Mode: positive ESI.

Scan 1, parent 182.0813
Vs, over 50%: m/z 119.0489 [C8H7O+] / 123.0450 [C7H7O2+] / 136.0762 [C8H10NO+]
S, 15 to 50%: m/z 95.0496 [C6H7O+] / 107.0493
M, 4 to 15%: m/z 97.0742 / 98.9862 / 103.0537 [C8H7+] / 103.0727 / 108.0509 / 109.0699 / 113.9621 / 118.0597 / 120.0515 / 123.0109 / 124.0482 / 133.1109 / 137.0819 / 147.0438 [C9H7O2+] / 148.0499 / 152.0514
W, up to 4%: m/z 96.9584 / 117.0623 / 130.0948 / 150.9857 / 165.0463
Interpretation: Tentative: Tyrosine (C9H11NO3, [M+H]+), NC(Cc1ccc(O)cc1)C(=O)O, or a close isomer. Ambiguous: o-Tyrosine (NC(Cc1ccccc1O)C(=O)O) fits too. Belongs to Organic acids and derivatives / Carboxylic acids and derivatives. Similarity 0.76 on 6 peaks. Elutes at 21 s.

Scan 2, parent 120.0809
Vs, over 50%: m/z 103.0538 [C8H7+]
S, 15 to 50%: m/z 118.0659 / 120.0848
M, 4 to 15%: m/z 102.0478 / 104.0588
Interpretation: Ion formula C8H10N+; adduct and structure open. (p = 1.00). Elutes at 26 s.

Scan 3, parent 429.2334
Vs, over 50%: m/z 215.1393 [C10H19N2O3+]
M, 4 to 15%: m/z 169.0961 [C8H13N2O2+] / 185.0861 / 187.0985 [C10H11N4+] / 216.1412
W, up to 4%: m/z 114.0639 / 125.0744 / 133.0642 / 213.0796 / 295.1282 / 330.1508
Interpretation: Likely formula C19H32N4O7 ([M+H]+, ion C19H33N4O7+). (p = 0.91). Elutes at 88 s.
Candidates for C19H32N4O7 [M+H]+, with the chance of each: CC(C)C(N)C(=O)NC(CC(=O)O)C(=O)N1CCCC1C(=O)NC(C(=O)O)C(C)C (in silico): 0.14 | CC(C)C(NC(=O)C1CCCN1C(=O)C(NC(=O)C(N)CC(=O)O)C(C)C)C(=O)O (in silico): 0.03 | none of these: 0.83

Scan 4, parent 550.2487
Vs, over 50%: m/z 187.1081 [C8H15N2O3+] / 235.1075 [C12H15N2O3+]
S, 15 to 50%: m/z 263.1076 [C18H15O2+]
M, 4 to 15%: m/z 120.0763 [C3H10N3O2+] / 171.1091 / 175.0786 / 187.0532 / 199.1068 [C9H15N2O3+] / 217.0990 / 236.1125 / 288.1577 / 318.1385
W, up to 4%: m/z 186.0848 / 188.1093 / 199.0712 / 207.1195 / 265.1203
Interpretation: Likely formula C25H35N5O9 ([M+H]+, ion C25H36N5O9+). Likely class: Polypeptides. (p = 0.94). Elutes at 147 s.
Candidates for C25H35N5O9 [M+H]+, with the chance of each: CC(NC(=O)C1CCCN1C(=O)C(NC(=O)C(Cc1ccccc1)NC(=O)C(N)CC(=O)O)C(C)O)C(=O)O (in silico): 0.21 | none of these: 0.79

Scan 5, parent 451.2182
Vs, over 50%: m/z 217.1182 [C9H17N2O4+]
S, 15 to 50%: m/z 120.0797 [C8H10N+] / 207.1135 [C11H15N2O2+]
M, 4 to 15%: m/z 102.0386 / 110.0734 / 121.0322 / 126.0867 / 145.0757 [C9H9N2+] / 146.0735 / 162.0948 / 164.0729 / 166.0651 [C12H8N+] / 175.0923 / 180.0718 / 185.0740 / 187.0686 / 194.0480 / 196.0228 / 196.0605 [C9H10NO4+] / 199.1098 [C12H13N3+•] / 203.1022 [C8H15N2O4+] / 208.1171 / 215.0486 / 218.1280 [C12H16N3O+] / 225.1094 [C7H17N2O6+] / 231.0561 / 231.0961 [C9H15N2O5+] / 248.1125 [C10H18NO6+] / 265.1163 / 268.1082 / 353.1219 / 354.0786 / 422.1708 / 435.1770
Interpretation: Likely formula C21H30N4O7 ([M+H]+, ion C21H31N4O7+). (p = 0.91). Elutes at 147 s.
Candidates for C21H30N4O7 [M+H]+, with the chance of each: CC(O)C(NC(=O)C1CCCN1C(=O)C(Cc1ccccc1)NC(=O)C(N)CO)C(=O)O (in silico): 0.21 | none of these: 0.79

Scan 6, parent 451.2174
Vs, over 50%: m/z 207.1158 [C16H15+] / 217.1187 [C9H17N2O4+]
S, 15 to 50%: m/z 218.1231
M, 4 to 15%: m/z 120.0807 [C8H10N+] / 144.0883 / 162.0940 / 166.0910 / 173.0968 [C12H13O+] / 185.0757 [C4H13N2O6+] / 199.1112 [C14H15O+] / 203.0671 [C7H11N2O5+] / 203.1065 [C13H15O2+] / 208.1217 / 218.0845 / 238.0969 [C14H12N3O+] / 295.1486 [C11H23N2O7+]
W, up to 4%: m/z 113.0304 / 155.0847 / 160.0739 / 162.0759 / 174.1206 / 187.1024 / 217.0380 / 224.0626 / 249.0941 / 249.1248 / 283.1249 / 401.2720 / 407.1172
Interpretation: Likely formula C21H30N4O7 ([M+H]+, ion C21H31N4O7+). Likely class: Polypeptides. (p = 0.95). Elutes at 149 s.
Candidates for C21H30N4O7 [M+H]+, with the chance of each: CC(O)C(NC(=O)C1CCCN1C(=O)C(Cc1ccccc1)NC(=O)C(N)CO)C(=O)O (in silico): 0.21 | none of these: 0.79

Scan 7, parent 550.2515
Vs, over 50%: m/z 187.1077 [C8H15N2O3+] / 235.1076 [C12H15N2O3+]
S, 15 to 50%: m/z 263.1008
M, 4 to 15%: m/z 120.0806 [C8H10N+] / 171.1145 / 188.1112 / 199.1060 / 207.1117 / 221.1130 [C8H17N2O5+] / 236.1115 / 318.1631 [C8H24N5O8+]
W, up to 4%: m/z 288.1501
Interpretation: Likely formula C25H35N5O9 ([M+H]+, ion C25H36N5O9+). Likely class: Polypeptides. (p = 0.97). Elutes at 158 s.
Candidates for C25H35N5O9 [M+H]+, with the chance of each: CC(NC(=O)C1CCCN1C(=O)C(NC(=O)C(Cc1ccccc1)NC(=O)C(N)CC(=O)O)C(C)O)C(=O)O (in silico): 0.21 | none of these: 0.79

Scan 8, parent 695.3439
Vs, over 50%: m/z 237.0886 / 334.1393 [C17H16N7O+]
S, 15 to 50%: m/z 199.1451 [C10H19N2O2+] / 215.1399 [C10H19N2O3+] / 231.0974 / 272.1441
M, 4 to 15%: m/z 120.0805 [C8H10N+] / 136.0773 [C5H11FNO2+] / 146.0561 [C4H8N3O3+] / 147.0807 / 147.1175 / 171.1531 / 203.1060 / 215.1111 / 219.0801 / 221.1248 / 226.1583 [C16H20N+] / 233.1001 / 233.1360 [C7H17N6O3+] / 235.0880 / 235.1119 / 244.1675 [C9H19FN7+] / 249.1317 [C7H17N6O4+] / 261.1113 / 316.0949 / 316.1319 / 316.1873 / 335.1076 / 335.1468 [C14H19N6O4+] / 378.1528 / 479.1789 / 497.2038 / 498.2108 / 524.2925 / 621.9660 / 622.3102
Interpretation: Formula C38H43FN8O4 ([M+H]+), rings plus double bonds: 21. No structure assigned. Elutes at 185 s.

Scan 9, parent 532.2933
Vs, over 50%: m/z 335.2361 [C24H31O+] / 460.2502 [C26H38NO4S+]
S, 15 to 50%: m/z 126.0217 [C2H8NO3S+] / 197.1304 / 208.0637 [C7H14NO4S+] / 209.1321 [C16H17+] / 225.1638 [C17H21+] / 227.1425 [C16H19O+] / 235.1495 [C18H19+] / 253.1531 / 317.2216 / 336.2414 / 461.2542 / 478.2602 [C26H40NO5S+]
M, 4 to 15%: m/z 157.0996 / 159.1190 / 175.1120 [C12H15O+] / 183.1193 [C11H19S+] / 185.1115 / 199.1479 [C15H19+] / 211.1493 [C16H19+] / 215.1379 / 223.1467 [C17H19+] / 228.1454 / 239.1658 [C14H23O3+] / 241.1595 [C17H21O+] / 249.1617 / 254.1652 / 267.1808 [C12H27O6+] / 279.1744 [C20H23O+] / 293.1839 / 293.2306 / 307.2435 / 318.2319 / 353.2442 / 354.2552
Interpretation: Likely formula C26H45NO8S ([M+H]+, ion C26H46NO8S+). Likely class: Steroids and steroid derivatives. (p = 0.98). Elutes at 213 s.
Candidates for C26H45NO8S [M+H]+, with the chance of each: CC(CCC(=O)NCCS(=O)(=O)O)C1CCC2(O)C3C(O)CC4CC(O)CC(O)C4(C)C3CCC12C: 0.04 | CC(CCC(=O)NCCS(=O)(=O)O)C1CCC2C3C(O)C(O)C4CC(O)CCC4(C)C3CC(O)C12C (in silico): 0.03 | CC(CCC(=O)NCCS(=O)(=O)O)C1CCC2C3C(O)CC4CC(O)CC(O)C4(C)C3CC(O)C12C (in silico): 0.03 | none of these: 0.90

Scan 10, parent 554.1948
Vs, over 50%: m/z 360.1512
S, 15 to 50%: m/z 149.0764 [C10H10F+] / 342.1416 [C21H22ClFN+] / 361.1576 / 362.1474 [C17H27ClO6+•] / 378.1627 [C21H26ClFNO2+] / 536.1843 [C27H32ClFNO7+] / 554.1968 [C27H34ClFNO8+ (precursor)]
M, 4 to 15%: m/z 150.0807 / 165.0717 [C10H10FO+] / 194.0731 / 206.1349 [C13H17FN+] / 343.1431 / 344.1353 [C15H22NO8+] / 379.1644 / 380.1570 [C24H24ClFN+] / 537.1964 / 538.1866
W, up to 4%: m/z 196.0747 / 363.1523
Interpretation: Likely formula C27H33ClFNO8 ([M+H]+, ion C27H34ClFNO8+). (p = 0.91). Elutes at 217 s.
Candidates for C27H33ClFNO8 [M+H]+, with the chance of each: O=C(O)C1OC(OC2(c3ccc(Cl)cc3)CCN(CCCC(O)c3ccc(F)cc3)CC2)C(O)C(O)C1O (in silico): 0.13 | O=C(O)C1OC(OC(CCCN2CCC(O)(c3ccc(Cl)cc3)CC2)c2ccc(F)cc2)C(O)C(O)C1O (in silico): 0.09 | none of these: 0.78

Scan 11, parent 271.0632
Vs, over 50%: m/z 271.0628 [C15H12ClN2O+ (precursor)]
S, 15 to 50%: m/z 140.0269 [C7H7ClN+] / 165.0216 [C8H6ClN2+] / 208.0991 [C14H12N2+•] / 243.0686 [C14H12ClN2+]
M, 4 to 15%: m/z 116.0499 [C8H6N+] / 142.0242 / 158.0496 / 166.0116 / 193.0853 / 207.0888 / 214.0393 / 226.0478 / 242.0595 [C14H11ClN2+•] / 244.0668 / 245.0667
W, up to 4%: m/z 141.0270 / 145.1019 / 159.0550 / 159.1148 / 167.0137 / 170.1096 / 171.0933 / 191.0719 / 193.0236 / 199.1475 / 199.9891 / 206.0813 / 209.0909 / 216.0142 / 218.0823 / 219.0641 / 225.9944 / 228.0464 / 241.0518 [C14H10ClN2+] / 253.2106
Interpretation: Likely formula C15H11ClN2O ([M+H]+, ion C15H12ClN2O+). Likely class: Benzodiazepines. (p = 0.97). Elutes at 259 s.
Candidates for C15H11ClN2O [M+H]+, with the chance of each: Nordiazepam, OC1=Nc2ccc(Cl)cc2C(c2ccccc2)=NC1: 0.30 | 7-chloro-5-phenyl-1H-1,4-benzodiazepin-3-ol, OC1=CNc2ccc(Cl)cc2C(c2ccccc2)=N1: 0.16 | 6-chloro-3-phenyl-2H-quinoxaline-1-carbaldehyde, O=CN1CC(c2ccccc2)=Nc2cc(Cl)ccc21: 0.06 | 8-chloro-5-phenyl-1,3-dihydro-1,4-benzodiazepin-2-one, O=C1CN=C(c2ccccc2)c2ccc(Cl)cc2N1: 0.06 | 6-chloro-4-phenyl-1,2-dihydroquinazoline-2-carbaldehyde, O=CC1N=C(c2ccccc2)c2cc(Cl)ccc2N1: 0.05 | none of these: 0.37

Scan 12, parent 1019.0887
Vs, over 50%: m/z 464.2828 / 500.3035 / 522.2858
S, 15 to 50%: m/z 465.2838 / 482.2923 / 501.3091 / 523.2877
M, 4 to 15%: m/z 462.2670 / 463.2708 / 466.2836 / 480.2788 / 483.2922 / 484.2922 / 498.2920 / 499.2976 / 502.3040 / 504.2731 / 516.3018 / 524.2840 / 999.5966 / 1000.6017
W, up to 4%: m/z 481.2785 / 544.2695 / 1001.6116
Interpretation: Unknown. Elutes at 281 s.

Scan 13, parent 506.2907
Vs, over 50%: m/z 148.0040 / 488.2828 [C26H43NNaO4S+]
M, 4 to 15%: m/z 182.1296 / 489.2825
W, up to 4%: m/z 441.3380 / 490.2703
Interpretation: Likely formula C26H45NO5S ([M+Na]+, ion C26H45NNaO5S+). Likely class: Steroids and steroid derivatives. (p = 0.95). Elutes at 322 s.
Candidates for C26H45NO5S [M+Na]+, with the chance of each: CC(CCC(=O)NCCS(=O)(=O)O)C1CCC2C3C(O)CC4CCCCC4(C)C3CCC12C: 0.08 | CC(CCC(=O)NCCS(=O)(=O)O)C1CCC2C3CCC4CC(O)CCC4(C)C3CC(C)C12: 0.04 | none of these: 0.88

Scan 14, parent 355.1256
Vs, over 50%: m/z 295.0683 [C14H10F3N2O2+] / 313.0782 [C14H12F3N2O3+]
S, 15 to 50%: m/z 296.0716
M, 4 to 15%: m/z 280.0457 / 293.0723 [C14H11F2N2O3+] / 314.0806
Interpretation: Likely formula C17H17F3N2O3 ([M+H]+, ion C17H18F3N2O3+). (p = 0.97). Elutes at 380 s.

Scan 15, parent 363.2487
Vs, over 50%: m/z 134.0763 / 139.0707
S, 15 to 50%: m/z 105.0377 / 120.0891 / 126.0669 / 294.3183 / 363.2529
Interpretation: No annotation. Elutes at 401 s.

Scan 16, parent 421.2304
Vs, over 50%: m/z 146.9830 / 221.0551 [C6H15NaO5P+] / 321.1389 / 421.2319 [C18H39NaO7P+ (precursor)]
M, 4 to 15%: m/z 141.0887 [C6H14NaO2+] / 203.0139 / 203.0448 [C6H13NaO4P+] / 222.0520 / 313.2060 / 322.1413 / 331.1899 / 331.2194 / 377.2167
W, up to 4%: m/z 131.0829 / 145.0910 / 192.0312 / 220.9916 / 255.0918 / 266.2641 / 277.0822 / 321.0258 / 321.0531 / 330.0634
Interpretation: Level 2: Tri(butoxyethyl)phosphate | C18H39O7P | [M+Na]+ | CCCCOCCOP(=O)(OCCOCCCC)OCCOCCCC. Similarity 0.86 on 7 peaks. Elutes at 450 s.

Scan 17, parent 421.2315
Vs, over 50%: m/z 146.9827 [C2H5NaO4P+] / 321.1415 / 421.2323 [C18H39NaO7P+ (precursor)]
S, 15 to 50%: m/z 203.0408 / 221.0527 / 322.1427
M, 4 to 15%: m/z 141.0913 [C8H13O2+] / 146.9488 / 204.0478 / 247.0748 / 321.1000
W, up to 4%: m/z 148.9670 / 153.0429 / 164.9866 / 174.9934 / 189.0098 / 200.9393 / 217.0511 / 226.9506 / 321.0174 / 323.1440
Interpretation: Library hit: Tri(butoxyethyl)phosphate; C18H39O7P; [M+Na]+; CCCCOCCOP(=O)(OCCOCCCC)OCCOCCCC. Belongs to Organic phosphoric acids and derivatives. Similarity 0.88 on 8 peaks. Elutes at 485 s.

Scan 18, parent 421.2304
Vs, over 50%: m/z 146.9831 [C4H4O4P+] / 221.0569 / 321.1422 [C12H27NaO6P+] / 421.2346 [C18H39NaO7P+ (precursor)]
S, 15 to 50%: m/z 203.0442 [C6H13NaO4P+] / 322.1448
M, 4 to 15%: m/z 141.0829 / 146.9301 / 147.0181 [C3H9NaO3P+] / 158.9573 / 164.9943 / 222.0563 / 321.0896 / 355.2559
W, up to 4%: m/z 120.9272 / 146.0874 / 174.9972 / 239.2060 / 255.0511 / 321.0542 / 375.2247 / 376.2010 / 419.2160
Interpretation: Likely formula C18H39O7P ([M+Na]+, ion C18H39NaO7P+). Likely class: Organic phosphoric acids and derivatives. (p = 0.96). Elutes at 485 s.
Candidates for C18H39O7P [M+Na]+, with the chance of each: Tri(butoxyethyl)phosphate, CCCCOCCOP(=O)(OCCOCCCC)OCCOCCCC: 0.17 | none of these: 0.83

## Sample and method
Source given for the study: animalia
MS platform: maXis
Preparation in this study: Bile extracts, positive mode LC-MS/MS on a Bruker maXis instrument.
Material: bile
Method: positive mode LC-MS/MS, maXis
Project: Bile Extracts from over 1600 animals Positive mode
Tags: Bile Acids, Animals, Bile Salts
